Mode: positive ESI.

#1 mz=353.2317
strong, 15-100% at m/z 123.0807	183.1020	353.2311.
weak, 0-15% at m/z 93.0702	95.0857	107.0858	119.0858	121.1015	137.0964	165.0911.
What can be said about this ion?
The ion is C20H33O5+. Another ion of the same compound would help confirm this. Confidence 0.95. Eluted at 253 s.
Annotated peaks: 93.0702 C7H9+ | 95.0857 C7H11+ | 107.0858 C8H11+ | 119.0858 C9H11+ | 121.1015 C9H13+ | 123.0807 C8H11O+ | 137.0964 C9H13O+ | 165.0911 C10H13O2+ | 183.1020 C10H15O3+ | 353.2311 precursor

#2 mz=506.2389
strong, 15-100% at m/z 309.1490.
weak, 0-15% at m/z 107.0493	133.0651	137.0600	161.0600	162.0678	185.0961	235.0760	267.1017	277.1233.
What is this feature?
Likely formula C26H32O9 ([M+NH4]+, ion C26H36NO9+). Confidence 0.94. Eluted at 237 s.
Annotated peaks: 107.0493 C7H7O+ | 133.0651 C9H9O+ | 137.0600 C8H9O2+ | 161.0600 C10H9O2+ | 162.0678 C10H10O2+• | 185.0961 C13H13O+ | 235.0760 C16H11O2+ | 267.1017 C17H15O3+ | 277.1233 C19H17O2+ | 309.1490 C20H21O3+

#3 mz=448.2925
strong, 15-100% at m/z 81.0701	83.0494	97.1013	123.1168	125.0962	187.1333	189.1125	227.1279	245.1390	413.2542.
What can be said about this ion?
Likely formula C22H38O8 ([M+NH4]+, ion C22H42NO8+). Confidence 0.97. Eluted at 286 s.
Annotated peaks: 81.0701 C6H9+ | 83.0494 C5H7O+ | 97.1013 C7H13+ | 123.1168 C9H15+ | 125.0962 C8H13O+ | 187.1333 C10H19O3+ | 189.1125 C9H17O4+ | 227.1279 C12H19O4+ | 245.1390 C12H21O5+ | 413.2542 C22H37O7+

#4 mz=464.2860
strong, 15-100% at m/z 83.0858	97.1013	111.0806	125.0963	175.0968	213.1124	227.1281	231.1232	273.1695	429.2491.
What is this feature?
Likely formula C22H38O9 ([M+NH4]+, ion C22H42NO9+). Class: Glycerolipids. Confidence 0.99. Eluted at 297 s.
Annotated peaks: 83.0858 C6H11+ | 97.1013 C7H13+ | 111.0806 C7H11O+ | 125.0963 C8H13O+ | 175.0968 C8H15O4+ | 213.1124 C11H17O4+ | 227.1281 C12H19O4+ | 231.1232 C11H19O5+ | 273.1695 C14H25O5+ | 429.2491 C22H37O8+

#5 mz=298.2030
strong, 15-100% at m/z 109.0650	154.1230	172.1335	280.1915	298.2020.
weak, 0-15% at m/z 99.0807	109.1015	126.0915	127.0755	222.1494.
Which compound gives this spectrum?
The ion is C16H28NO4+. Confidence 1.00. Eluted at 226 s.
Annotated peaks: 99.0807 C6H11O+ | 109.0650 C7H9O+ | 109.1015 C8H13+ | 126.0915 C7H12NO+ | 127.0755 C7H11O2+ | 154.1230 C9H16NO+ | 172.1335 C9H18NO2+ | 222.1494 C13H20NO2+ | 280.1915 C16H26NO3+ | 298.2020 precursor

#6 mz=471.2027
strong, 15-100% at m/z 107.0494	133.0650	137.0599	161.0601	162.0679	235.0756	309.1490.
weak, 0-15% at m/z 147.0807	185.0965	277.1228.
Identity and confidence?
Ion formula probably C26H31O8+. Confidence 0.75. Eluted at 237 s.
Annotated peaks: 107.0494 C7H7O+ | 133.0650 C9H9O+ | 137.0599 C8H9O2+ | 147.0807 C10H11O+ | 161.0601 C10H9O2+ | 162.0679 C10H10O2+• | 185.0965 C13H13O+ | 235.0756 C16H11O2+ | 277.1228 C19H17O2+ | 309.1490 C20H21O3+

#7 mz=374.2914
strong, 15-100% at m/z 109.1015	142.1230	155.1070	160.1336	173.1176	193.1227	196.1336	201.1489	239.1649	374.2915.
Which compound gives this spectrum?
Ion formula probably C20H40NO5+. Confidence 0.79. Eluted at 260 s.
Annotated peaks: 109.1015 C8H13+ | 142.1230 C8H16NO+ | 155.1070 C9H15O2+ | 160.1336 C8H18NO2+ | 173.1176 C9H17O3+ | 193.1227 C12H17O2+ | 196.1336 C11H18NO2+ | 201.1489 C11H21O3+ | 374.2915 precursor

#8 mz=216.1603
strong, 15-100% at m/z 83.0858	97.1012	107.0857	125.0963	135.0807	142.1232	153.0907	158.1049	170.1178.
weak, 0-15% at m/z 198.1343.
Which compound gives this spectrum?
Likely formula C11H21NO3 ([M+H]+, ion C11H22NO3+). Class: Fatty Acyls. Confidence 0.96. Eluted at 221 s.
Annotated peaks: 83.0858 C6H11+ | 97.1012 C7H13+ | 107.0857 C8H11+ | 125.0963 C8H13O+ | 135.0807 C9H11O+ | 142.1232 C8H16NO+ | 153.0907 C9H13O2+ | 170.1178 C9H16NO2+
Possible structures for C11H21NO3 [M+H]+ (probability): ethyl 9-amino-9-oxononanoate, CCOC(=O)CCCCCCCC(N)=O, p=0.24 | none of these, p=0.76

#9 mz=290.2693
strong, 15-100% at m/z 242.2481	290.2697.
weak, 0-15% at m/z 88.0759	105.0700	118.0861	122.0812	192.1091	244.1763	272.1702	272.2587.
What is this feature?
The ion is C16H36NO3+. Class: Organonitrogen compounds. Confidence 0.99. Eluted at 288 s.
Annotated peaks: 88.0759 C4H10NO+ | 118.0861 C5H12NO2+ | 122.0812 C4H12NO3+ | 242.2481 C15H32NO+ | 272.2587 C16H34NO2+ | 290.2697 precursor

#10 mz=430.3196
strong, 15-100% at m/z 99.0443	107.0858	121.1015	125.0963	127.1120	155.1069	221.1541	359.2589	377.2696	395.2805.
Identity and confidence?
Likely formula C23H40O6 ([M+NH4]+, ion C23H44NO6+). Confidence 0.91. Eluted at 270 s.
Annotated peaks: 99.0443 C5H7O2+ | 107.0858 C8H11+ | 121.1015 C9H13+ | 125.0963 C8H13O+ | 127.1120 C8H15O+ | 155.1069 C9H15O2+ | 221.1541 C14H21O2+ | 359.2589 C23H35O3+ | 377.2696 C23H37O4+ | 395.2805 C23H39O5+

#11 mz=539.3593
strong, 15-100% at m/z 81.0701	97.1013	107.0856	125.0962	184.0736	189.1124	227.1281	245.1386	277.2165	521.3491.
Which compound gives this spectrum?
Level 4: C30H51O8+. Eluted at 288 s.
Annotated peaks: 81.0701 C6H9+ | 97.1013 C7H13+ | 107.0856 C8H11+ | 125.0962 C8H13O+ | 184.0736 C9H12O4+• | 189.1124 C9H17O4+ | 227.1281 C12H19O4+ | 245.1386 C12H21O5+ | 277.2165 C18H29O2+ | 521.3491 C30H49O7+

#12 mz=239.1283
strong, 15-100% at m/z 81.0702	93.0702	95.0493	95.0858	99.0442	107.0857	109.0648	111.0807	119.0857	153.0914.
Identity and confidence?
The ion is C13H19O4+. Confidence 0.98. Eluted at 242 s.
Annotated peaks: 81.0702 C6H9+ | 93.0702 C7H9+ | 95.0493 C6H7O+ | 95.0858 C7H11+ | 99.0442 C5H7O2+ | 107.0857 C8H11+ | 109.0648 C7H9O+ | 111.0807 C7H11O+ | 119.0857 C9H11+ | 153.0914 C9H13O2+

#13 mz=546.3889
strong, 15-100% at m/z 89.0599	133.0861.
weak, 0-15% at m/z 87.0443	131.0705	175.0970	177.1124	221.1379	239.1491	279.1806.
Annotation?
Likely formula C25H52O11 ([M+NH4]+, ion C25H56NO11+). Class: Organooxygen compounds. Confidence 0.96. Eluted at 223 s.
Annotated peaks: 87.0443 C4H7O2+ | 89.0599 C4H9O2+ | 133.0861 C6H13O3+ | 177.1124 C8H17O4+ | 221.1379 C10H21O5+
Possible structures for C25H52O11 [M+NH4]+ (probability): CC(CO)OCC(C)OCC(C)OCC(C)OCC(C)OCCOCCOCCOCCOCCO (in silico), p=0.11 | CC(O)COC(C)COC(C)COC(C)COC(C)COCCOCCOCCOCCOCCO (in silico), p=0.05 | none of these, p=0.84

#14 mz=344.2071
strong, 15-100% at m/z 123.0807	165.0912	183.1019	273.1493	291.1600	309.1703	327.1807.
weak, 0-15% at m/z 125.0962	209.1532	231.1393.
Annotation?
Likely formula C17H26O6 ([M+NH4]+, ion C17H30NO6+). Confidence 0.97. Eluted at 228 s.
Annotated peaks: 123.0807 C8H11O+ | 125.0962 C8H13O+ | 165.0912 C10H13O2+ | 183.1019 C10H15O3+ | 209.1532 C13H21O2+ | 231.1393 C15H19O2+ | 273.1493 C17H21O3+ | 291.1600 C17H23O4+ | 309.1703 C17H25O5+ | 327.1807 C17H27O6+

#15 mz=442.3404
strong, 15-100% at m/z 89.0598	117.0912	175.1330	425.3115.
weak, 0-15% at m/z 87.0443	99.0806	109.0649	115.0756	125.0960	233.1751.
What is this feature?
Best formula C22H43N5O4 as [M+H]+; not identified further. Eluted at 243 s.
Annotated peaks: 87.0443 C4H7O2+ | 99.0806 C6H11O+ | 109.0649 C7H9O+ | 115.0756 C6H11O2+ | 117.0912 C6H13O2+ | 125.0960 C8H13O+ | 175.1330 C9H19O3+ | 233.1751 C12H25O4+ | 425.3115 C22H41N4O4+

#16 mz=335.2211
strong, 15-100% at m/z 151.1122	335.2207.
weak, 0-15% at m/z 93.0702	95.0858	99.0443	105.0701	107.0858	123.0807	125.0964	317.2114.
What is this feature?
Level 3: related to the [M+H]+ ion of 6-Oxocativic acid, CC1=CC(=O)C2C(C)(C)CCCC2(C)C1CCC(C)CC(=O)O, with +O -H2 (+13.9793 Da). Ion C20H31O4+, neutral C20H30O4. The scaffold is a hypothesis. Eluted at 262 s.
Annotated peaks: 93.0702 C7H9+ | 95.0858 C7H11+ | 105.0701 C8H9+ | 107.0858 C8H11+ | 123.0807 C8H11O+ | 125.0964 C8H13O+ | 151.1122 C10H15O+ | 317.2114 C20H29O3+ | 335.2207 precursor

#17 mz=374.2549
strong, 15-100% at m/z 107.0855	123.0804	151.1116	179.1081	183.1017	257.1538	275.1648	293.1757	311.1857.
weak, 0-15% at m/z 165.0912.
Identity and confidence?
Likely formula C19H32O6 ([M+NH4]+, ion C19H36NO6+). Confidence 0.91. Eluted at 274 s.
Annotated peaks: 107.0855 C8H11+ | 123.0804 C8H11O+ | 151.1116 C10H15O+ | 165.0912 C10H13O2+ | 183.1017 C10H15O3+ | 257.1538 C17H21O2+ | 275.1648 C17H23O3+ | 293.1757 C17H25O4+ | 311.1857 C17H27O5+

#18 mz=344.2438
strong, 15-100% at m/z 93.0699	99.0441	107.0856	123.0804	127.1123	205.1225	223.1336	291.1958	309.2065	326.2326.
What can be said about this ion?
Ion formula probably C18H34NO5+. Confidence 0.56. Eluted at 247 s.
Annotated peaks: 93.0699 C7H9+ | 99.0441 C5H7O2+ | 107.0856 C8H11+ | 123.0804 C8H11O+ | 127.1123 C8H15O+ | 291.1958 C18H27O3+ | 309.2065 C18H29O4+ | 326.2326 C18H32NO4+

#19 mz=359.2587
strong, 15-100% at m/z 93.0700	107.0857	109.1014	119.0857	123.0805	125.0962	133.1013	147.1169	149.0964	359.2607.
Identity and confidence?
Ion formula probably C23H35O3+. Confidence 0.78. Eluted at 244 s.
Annotated peaks: 93.0700 C7H9+ | 107.0857 C8H11+ | 109.1014 C8H13+ | 119.0857 C9H11+ | 123.0805 C8H11O+ | 125.0962 C8H13O+ | 133.1013 C10H13+ | 147.1169 C11H15+ | 149.0964 C10H13O+ | 359.2607 precursor

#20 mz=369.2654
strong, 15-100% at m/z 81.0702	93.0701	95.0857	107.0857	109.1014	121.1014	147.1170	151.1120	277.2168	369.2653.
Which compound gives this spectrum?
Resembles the [M+H-H2O]+ spectrum of FA 18:2;O3 (m/z 311.2217); the precursor differs by +C3H6O. Ion formula C21H37O5+. The scaffold is a hypothesis. Eluted at 239 s.
Annotated peaks: 81.0702 C6H9+ | 93.0701 C7H9+ | 95.0857 C7H11+ | 107.0857 C8H11+ | 109.1014 C8H13+ | 121.1014 C9H13+ | 147.1170 C11H15+ | 151.1120 C10H15O+ | 369.2653 precursor

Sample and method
Organism listed for the study: Homo sapiens
MS platform: Q Exactive
Preparation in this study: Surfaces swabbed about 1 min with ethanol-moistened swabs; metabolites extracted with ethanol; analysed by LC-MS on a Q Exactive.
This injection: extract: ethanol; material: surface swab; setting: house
Project: Homechem LCMS data
